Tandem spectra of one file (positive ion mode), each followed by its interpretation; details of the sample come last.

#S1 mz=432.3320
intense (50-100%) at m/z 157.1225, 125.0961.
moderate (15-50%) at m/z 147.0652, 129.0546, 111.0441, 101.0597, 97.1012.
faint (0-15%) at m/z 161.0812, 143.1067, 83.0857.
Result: Likely formula C23H42O6 ([M+NH4]+, ion C23H46NO6+). Class: Fatty Acyls. (p = 0.97). It comes off at 11.2 min.
Annotated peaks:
- 161.0812 C7H13O4+
- 157.1225 C9H17O2+
- 147.0652 C6H11O4+
- 143.1067 C8H15O2+
- 129.0546 C6H9O3+
- 125.0961 C8H13O+
- 111.0441 C6H7O2+
- 101.0597 C5H9O2+
- 97.1012 C7H13+
- 83.0857 C6H11+

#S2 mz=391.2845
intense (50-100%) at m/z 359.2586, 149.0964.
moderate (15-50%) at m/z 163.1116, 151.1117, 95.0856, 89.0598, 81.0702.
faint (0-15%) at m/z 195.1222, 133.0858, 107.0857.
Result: Composition C24H39O4+; not identified further. (p = 1.00). It comes off at 11.2 min.
Annotated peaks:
- 359.2586 C23H35O3+ loss of CH4O
- 163.1116 C11H15O+
- 151.1117 C10H15O+
- 149.0964 C10H13O+
- 107.0857 C8H11+
- 95.0856 C7H11+
- 81.0702 C6H9+

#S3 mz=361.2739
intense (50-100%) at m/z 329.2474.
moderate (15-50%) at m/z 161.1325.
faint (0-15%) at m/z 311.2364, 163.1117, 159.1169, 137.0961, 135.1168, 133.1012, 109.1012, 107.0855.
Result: Likely formula C23H36O3 ([M+H]+, ion C23H37O3+). (p = 0.84). It comes off at 11.1 min.
Annotated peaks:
- 329.2474 C22H33O2+ loss of CH4O
- 311.2364 C22H31O+ loss of CH6O2
- 163.1117 C11H15O+
- 161.1325 C12H17+
- 159.1169 C12H15+
- 137.0961 C9H13O+
- 135.1168 C10H15+
- 133.1012 C10H13+
- 109.1012 C8H13+
- 107.0855 C8H11+

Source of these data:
Source given for the study: environmental samples
MS platform: Q Exactive
Extract: solid-phase extraction (PPL)
Setting: coral reef, Moorea
Material: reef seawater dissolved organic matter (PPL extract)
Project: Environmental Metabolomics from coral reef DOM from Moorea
